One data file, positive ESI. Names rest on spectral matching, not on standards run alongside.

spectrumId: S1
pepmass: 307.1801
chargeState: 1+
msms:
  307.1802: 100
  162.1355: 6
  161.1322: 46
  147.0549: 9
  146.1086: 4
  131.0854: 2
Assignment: Main product ions: 161.1322 C12H17+, 147.0549 C8H7N2O+, 131.0854 C10H11+. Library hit: Fenazaquin; C20H22N2O; [M+H]+; CC(C)(C)c1ccc(CCOc2ncnc3ccccc23)cc1. Compound class: Organoheterocyclic compounds > Diazanaphthalenes. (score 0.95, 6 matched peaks). RT = 8.3 min

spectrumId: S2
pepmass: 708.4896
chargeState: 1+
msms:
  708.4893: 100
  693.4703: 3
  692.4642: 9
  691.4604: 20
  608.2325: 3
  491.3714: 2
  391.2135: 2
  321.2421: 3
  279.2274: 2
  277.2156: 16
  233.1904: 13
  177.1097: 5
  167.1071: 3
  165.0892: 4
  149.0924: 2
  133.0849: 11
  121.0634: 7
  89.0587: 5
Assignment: Main product ions: 691.4604 C36H67O12+, 277.2156 C18H29O2+. Likely formula C36H66O12 ([M+NH4]+, ion C36H70NO12+). Confidence 0.92. RT = 8.6 min.
Possible structures for C36H66O12 [M+NH4]+ (probability): Octoxynol-11, CC(C)(C)CC(C)(C)c1ccc(OCCOCCOCCOCCOCCOCCOCCOCCOCCOCCOCCO)cc1 (51%) | CCCCCCCCc1ccc(OCCOCCOCCOCCOCCOCCOCCOCCOCCOCCOCCO)cc1 (11%) | not listed (38%)

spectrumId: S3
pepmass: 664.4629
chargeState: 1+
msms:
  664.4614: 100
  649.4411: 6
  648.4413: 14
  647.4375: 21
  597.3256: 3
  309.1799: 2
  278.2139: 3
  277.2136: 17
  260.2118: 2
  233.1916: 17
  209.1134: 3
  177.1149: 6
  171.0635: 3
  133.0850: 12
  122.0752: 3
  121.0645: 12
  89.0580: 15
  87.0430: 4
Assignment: The ion is C34H66NO11+. Confidence 0.97. RT = 8.6 min

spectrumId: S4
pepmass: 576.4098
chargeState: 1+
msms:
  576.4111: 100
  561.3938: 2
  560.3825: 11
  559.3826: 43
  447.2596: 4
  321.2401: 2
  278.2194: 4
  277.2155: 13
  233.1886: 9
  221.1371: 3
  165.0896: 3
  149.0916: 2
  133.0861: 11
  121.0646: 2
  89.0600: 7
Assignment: Assigned ions: 560.3825 C29H54NO9+, 559.3826 C30H55O9+, 277.2155 C18H29O2+, 233.1886 C16H25O+, 133.0861 C6H13O3+, 89.0600 C4H9O2+. The ion is C30H58NO9+. Likely class: Benzene and substituted derivatives. Confidence 1.00. RT = 8.7 min

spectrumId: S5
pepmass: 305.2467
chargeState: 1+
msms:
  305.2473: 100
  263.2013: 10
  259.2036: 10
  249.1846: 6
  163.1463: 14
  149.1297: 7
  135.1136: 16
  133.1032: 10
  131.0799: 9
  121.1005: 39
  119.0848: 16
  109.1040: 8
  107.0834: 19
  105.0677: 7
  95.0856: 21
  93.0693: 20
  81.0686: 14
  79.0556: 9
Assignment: Assigned ions: 163.1463 C12H19+, 121.1005 C9H13+, 119.0848 C9H11+, 95.0856 C7H11+, 93.0693 C7H9+, 81.0686 C6H9+. The ion is C20H33O2+. Confidence 1.00. RT = 8.7 min

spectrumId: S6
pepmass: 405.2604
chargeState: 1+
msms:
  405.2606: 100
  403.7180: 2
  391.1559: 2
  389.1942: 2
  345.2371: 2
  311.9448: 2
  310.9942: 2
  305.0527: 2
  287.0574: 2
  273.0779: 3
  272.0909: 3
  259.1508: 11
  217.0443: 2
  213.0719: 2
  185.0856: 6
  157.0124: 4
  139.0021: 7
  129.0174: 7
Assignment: The ion is C22H38NaO5+. This ion alone may not settle the call. Confidence 0.93. RT = 8.8 min

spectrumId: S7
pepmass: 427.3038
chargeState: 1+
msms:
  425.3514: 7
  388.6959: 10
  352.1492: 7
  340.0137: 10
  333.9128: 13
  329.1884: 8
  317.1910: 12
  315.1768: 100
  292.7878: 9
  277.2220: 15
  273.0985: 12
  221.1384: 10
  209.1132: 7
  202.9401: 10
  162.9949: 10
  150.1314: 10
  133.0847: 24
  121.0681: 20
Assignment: The ion is C24H43O6+. This ion alone may not settle the call. Confidence 0.97. RT = 9.3 min

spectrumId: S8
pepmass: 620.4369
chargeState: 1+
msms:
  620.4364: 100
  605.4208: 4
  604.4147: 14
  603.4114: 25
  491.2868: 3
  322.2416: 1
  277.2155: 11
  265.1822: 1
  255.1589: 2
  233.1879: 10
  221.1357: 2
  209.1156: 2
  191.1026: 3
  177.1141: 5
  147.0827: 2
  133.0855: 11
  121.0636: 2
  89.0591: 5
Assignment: Main product ions: 603.4114 C32H59O10+, 491.2868 C24H43O10+, 277.2155 C18H29O2+, 233.1879 C16H25O+, 133.0855 C6H13O3+, 89.0591 C4H9O2+. The ion is C32H62NO10+. Likely class: Benzene and substituted derivatives. Confidence 0.99. RT = 9.7 min

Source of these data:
Sample origin: Citrus sinensis
Instrument: maXis 4G
Run details: material: leaf; extract: ethanol (100%)
Data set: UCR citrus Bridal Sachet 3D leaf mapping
